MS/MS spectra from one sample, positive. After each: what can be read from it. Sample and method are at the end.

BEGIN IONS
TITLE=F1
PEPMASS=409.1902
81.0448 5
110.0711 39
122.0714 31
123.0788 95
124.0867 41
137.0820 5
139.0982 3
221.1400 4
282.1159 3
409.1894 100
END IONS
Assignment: No annotation. Observed at 274 s.

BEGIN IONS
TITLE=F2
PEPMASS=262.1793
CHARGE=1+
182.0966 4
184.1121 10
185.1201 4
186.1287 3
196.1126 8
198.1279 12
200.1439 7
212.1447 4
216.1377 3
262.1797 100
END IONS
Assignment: Ion formula C16H24NO2+; adduct and structure open. (p = 0.99). Observed at 274 s.
Peak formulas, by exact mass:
  262.1797: C16H24NO2+ precursor
  216.1377: C14H18NO+
  200.1439: C14H18N+
  198.1279: C14H16N+
  196.1126: C14H14N+
  185.1201: C13H15N+•
  184.1121: C13H14N+
  182.0966: C13H12N+

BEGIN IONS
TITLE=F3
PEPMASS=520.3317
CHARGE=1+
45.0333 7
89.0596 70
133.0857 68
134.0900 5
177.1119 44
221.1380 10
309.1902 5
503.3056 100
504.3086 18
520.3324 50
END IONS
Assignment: Formula C22H46O12, ion [M+NH4]+. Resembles undecaethylene glycol (OCCOCCOCCOCCOCCOCCOCCOCCOCCOCCOCCO) but not peak for peak; possibly an isomer. (Organic oxygen compounds > Organooxygen compounds). Observed at 276 s.
Peak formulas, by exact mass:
  520.3324: C22H50NO12+ precursor
  503.3056: C22H47O12+
  221.1380: C10H21O5+
  177.1119: C8H17O4+
  133.0857: C6H13O3+
  89.0596: C4H9O2+

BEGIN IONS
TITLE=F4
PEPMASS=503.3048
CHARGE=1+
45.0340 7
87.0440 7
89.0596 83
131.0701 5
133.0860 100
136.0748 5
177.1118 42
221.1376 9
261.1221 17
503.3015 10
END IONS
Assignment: [M+H]+ of undecaethylene glycol (C22H46O12); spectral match. C(CO)OCCOCCOCCOCCOCCOCCOCCOCCOCCOCCO May be an in-source fragment of F3. Observed at 277 s.
Peak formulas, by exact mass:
  503.3015: C22H47O12+ precursor
  221.1376: C10H21O5+ (piece *CCOCCOCCOCCOCCO)
  177.1118: C8H17O4+ (piece *CCOCCOCCOCCO)
  133.0860: C6H13O3+ (piece *CCOCCOCCO)
  131.0701: C6H11O3+
  89.0596: C4H9O2+ (piece *CCOCCO)
  87.0440: C4H7O2+

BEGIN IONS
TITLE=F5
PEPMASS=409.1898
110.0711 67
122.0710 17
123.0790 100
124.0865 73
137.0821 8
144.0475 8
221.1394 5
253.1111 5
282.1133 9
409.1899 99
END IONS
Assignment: No confident match or formula. Observed at 279 s.

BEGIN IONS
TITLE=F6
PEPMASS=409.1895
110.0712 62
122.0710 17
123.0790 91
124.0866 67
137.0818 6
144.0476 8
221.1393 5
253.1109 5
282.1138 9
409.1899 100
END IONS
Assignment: No annotation. Observed at 279 s.

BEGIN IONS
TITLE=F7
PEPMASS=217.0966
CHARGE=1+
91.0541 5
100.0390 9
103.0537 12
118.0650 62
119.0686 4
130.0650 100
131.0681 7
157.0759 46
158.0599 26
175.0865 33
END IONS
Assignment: Ion formula C12H13N2O2+; adduct and structure open. Likely class: Indoles and derivatives. (p = 1.00). Observed at 281 s.
Peak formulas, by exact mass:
  175.0865: C10H11N2O+
  158.0599: C10H8NO+
  157.0759: C10H9N2+
  130.0650: C9H8N+
  118.0650: C8H8N+
  103.0537: C8H7+
  100.0390: C4H6NO2+
  91.0541: C7H7+

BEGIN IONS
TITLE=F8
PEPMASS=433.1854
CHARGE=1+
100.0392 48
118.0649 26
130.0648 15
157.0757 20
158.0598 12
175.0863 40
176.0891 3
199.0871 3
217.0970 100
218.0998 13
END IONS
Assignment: Ion formula C24H25N4O4+; adduct and structure open. (p = 1.00). Observed at 282 s.
Peak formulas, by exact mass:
  217.0970: C12H13N2O2+
  175.0863: C10H11N2O+
  158.0598: C10H8NO+
  157.0757: C10H9N2+
  130.0648: C9H8N+
  118.0649: C8H8N+
  100.0392: C4H6NO2+

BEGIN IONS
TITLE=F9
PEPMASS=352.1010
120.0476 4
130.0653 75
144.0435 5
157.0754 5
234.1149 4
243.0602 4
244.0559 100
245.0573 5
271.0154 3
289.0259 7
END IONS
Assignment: Not annotated. Observed at 282 s.

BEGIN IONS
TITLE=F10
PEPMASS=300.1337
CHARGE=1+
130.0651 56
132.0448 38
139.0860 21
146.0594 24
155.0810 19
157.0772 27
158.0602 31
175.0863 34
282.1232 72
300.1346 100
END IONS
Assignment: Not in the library, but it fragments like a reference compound (CC(C)CC1NC(=O)C2CC3(O)c4ccccc4NC3N2C1=O) offset by -16.0313 = -CH4. (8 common, 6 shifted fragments) So [M+H]+ of C16H17N3O3. Treat the relationship as a lead only. Observed at 283 s.
Peak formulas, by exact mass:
  300.1346: C16H18N3O3+ precursor
  282.1232: C16H16N3O2+
  175.0863: C10H11N2O+
  158.0602: C10H8NO+
  155.0810: C7H11N2O2+
  146.0594: C9H8NO+
  139.0860: C7H11N2O+
  132.0448: C8H6NO+
  130.0651: C9H8N+

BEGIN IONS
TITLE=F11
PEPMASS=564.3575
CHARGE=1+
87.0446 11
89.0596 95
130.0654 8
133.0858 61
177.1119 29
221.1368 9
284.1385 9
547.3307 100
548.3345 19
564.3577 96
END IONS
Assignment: Tentative: dodecaethylene glycol (C24H50O13, [M+NH4]+), OCCOCCOCCOCCOCCOCCOCCOCCOCCOCCOCCOCCO, or a close isomer. Belongs to Organooxygen compounds. Observed at 287 s.
Peak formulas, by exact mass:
  564.3577: C24H54NO13+ precursor
  547.3307: C24H51O13+
  221.1368: C10H21O5+
  177.1119: C8H17O4+
  133.0858: C6H13O3+
  89.0596: C4H9O2+
  87.0446: C4H7O2+

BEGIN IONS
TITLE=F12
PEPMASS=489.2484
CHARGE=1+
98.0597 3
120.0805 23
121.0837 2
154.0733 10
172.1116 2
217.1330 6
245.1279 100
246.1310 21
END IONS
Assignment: Ion formula C28H33N4O4+; adduct and structure open. Likely class: Carboxylic acids and derivatives. (p = 1.00). Observed at 288 s.
Peak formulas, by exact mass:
  245.1279: C14H17N2O2+
  217.1330: C13H17N2O+
  120.0805: C8H10N+

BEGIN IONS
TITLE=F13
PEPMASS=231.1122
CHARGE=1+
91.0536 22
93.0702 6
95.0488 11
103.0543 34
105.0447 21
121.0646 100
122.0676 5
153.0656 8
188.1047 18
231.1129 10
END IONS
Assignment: Ion formula C13H15N2O2+; adduct and structure open. (p = 0.97). Observed at 289 s.
Peak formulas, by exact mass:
  231.1129: C13H15N2O2+ precursor
  153.0656: C7H9N2O2+
  121.0646: C8H9O+
  105.0447: C6H5N2+
  103.0543: C8H7+
  95.0488: C6H7O+
  93.0702: C7H9+
  91.0536: C7H7+
Ranked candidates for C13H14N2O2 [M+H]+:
  N-[2-(4-hydroxyphenyl)ethyl]-1H-pyrrole-2-carboxamide, O=C(NCCc1ccc(O)cc1)c1ccc[nH]1 (0.26)
  other (0.74)

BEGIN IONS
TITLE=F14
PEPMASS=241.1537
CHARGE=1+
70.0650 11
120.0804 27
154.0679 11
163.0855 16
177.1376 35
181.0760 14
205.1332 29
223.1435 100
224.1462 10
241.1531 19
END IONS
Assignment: C12H21N2O3+; most likely C12H20N2O3 as [M+H]+. No structure assigned. (p = 0.97). Observed at 290 s.
Peak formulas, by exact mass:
  241.1531: C12H21N2O3+ precursor
  223.1435: C12H19N2O2+
  205.1332: C12H17N2O+
  177.1376: C11H17N2+
  163.0855: C9H11N2O+
  120.0804: C8H10N+
  70.0650: C4H8N+
Ranked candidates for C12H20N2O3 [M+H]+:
  CCC(C)(O)c1cnc(CC(C)C)c(=O)n1O (0.18)
  Neohydroxyaspergillic Acid, CC(C)Cc1ncc(C(O)C(C)C)n(O)c1=O (0.12)
  CCC(C)(O)c1cnc(CC(C)CO)c(=O)[nH]1 (in silico) (0.03)
  other (0.67)

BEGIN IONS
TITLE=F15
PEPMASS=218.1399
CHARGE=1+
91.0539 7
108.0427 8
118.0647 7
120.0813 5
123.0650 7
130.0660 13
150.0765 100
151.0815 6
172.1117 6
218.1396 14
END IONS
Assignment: C11H16N5+; most likely C11H15N5 as [M+H]+. No structure assigned. (p = 0.93). Observed at 291 s.
Peak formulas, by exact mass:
  218.1396: C11H16N5+ precursor
  150.0765: C6H8N5+
  123.0650: C5H7N4+
  120.0813: C8H10N+
  118.0647: C8H8N+
  91.0539: C7H7+
Ranked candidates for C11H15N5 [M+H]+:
  CC(C)=CCNc1ncnc2c1cnn2C (0.27)
  9-methyl-N-(3-methylbut-2-enyl)purin-6-amine, CC(C)=CCNc1ncnc2c1ncn2C (0.22)
  7-methyl-N-(3-methylbut-2-enyl)purin-6-amine, CC(C)=CCNc1ncnc2ncn(C)c12 (0.05)
  other (0.46)

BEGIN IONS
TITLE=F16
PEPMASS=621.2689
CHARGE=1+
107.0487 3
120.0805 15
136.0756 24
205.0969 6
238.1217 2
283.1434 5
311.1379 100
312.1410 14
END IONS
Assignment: Ion formula C36H37N4O6+; adduct and structure open. Likely class: Carboxylic acids and derivatives. (p = 0.99). Observed at 296 s.
Peak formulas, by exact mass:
  311.1379: C18H19N2O3+
  283.1434: C17H19N2O2+
  205.0969: C11H13N2O2+
  136.0756: C8H10NO+
  120.0805: C8H10N+

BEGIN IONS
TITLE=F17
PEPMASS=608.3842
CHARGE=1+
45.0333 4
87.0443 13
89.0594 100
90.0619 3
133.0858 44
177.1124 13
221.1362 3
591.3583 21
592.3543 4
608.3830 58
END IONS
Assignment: Tentative: HO-PEG13-OH (C26H54O14, [M+NH4]+), C(CO)OCCOCCOCCOCCOCCOCCOCCOCCOCCOCCOCCOCCO, or a close isomer. Observed at 297 s.
Peak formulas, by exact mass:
  608.3830: C26H58NO14+ precursor
  592.3543: C25H54NO14+
  221.1362: C10H21O5+
  177.1124: C8H17O4+
  133.0858: C6H13O3+
  89.0594: C4H9O2+
  87.0443: C4H7O2+

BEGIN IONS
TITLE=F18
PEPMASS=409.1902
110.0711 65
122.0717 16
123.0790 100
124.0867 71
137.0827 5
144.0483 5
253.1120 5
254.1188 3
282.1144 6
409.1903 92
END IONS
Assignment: Unknown. Observed at 298 s.

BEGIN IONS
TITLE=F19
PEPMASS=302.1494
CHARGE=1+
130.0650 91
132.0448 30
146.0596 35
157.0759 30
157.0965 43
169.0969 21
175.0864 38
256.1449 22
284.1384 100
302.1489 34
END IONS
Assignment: Ion formula C16H20N3O3+; adduct and structure open. (p = 1.00). Observed at 299 s.
Peak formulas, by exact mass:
  302.1489: C16H20N3O3+ precursor
  284.1384: C16H18N3O2+
  256.1449: C15H18N3O+
  175.0864: C10H11N2O+
  169.0969: C8H13N2O2+
  157.0965: C7H13N2O2+
  157.0759: C10H9N2+
  146.0596: C9H8NO+
  132.0448: C8H6NO+
  130.0650: C9H8N+

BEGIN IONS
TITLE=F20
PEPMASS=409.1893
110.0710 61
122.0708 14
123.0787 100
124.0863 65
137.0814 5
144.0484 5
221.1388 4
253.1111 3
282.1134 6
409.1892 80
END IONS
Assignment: Not annotated. Observed at 299 s.

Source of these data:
Organism or sample type: Streptomyces sp. BRA-346
Instrument: ESI-qQTOF Impact II
Study design: Streptomyces sp. BRA-346 was cultured in A1 medium with or without chemical elicitors to induce epoxyketone peptide production. Crude ethyl acetate extracts and 50% methanol C8 fractions were compared by UPLC-MS/MS and molecular networking.
Treatment: procaine
Medium: A1 medium
Dose: 100 uM
Title: Streptomyces sp. BRA-346 ChemicalElicitation
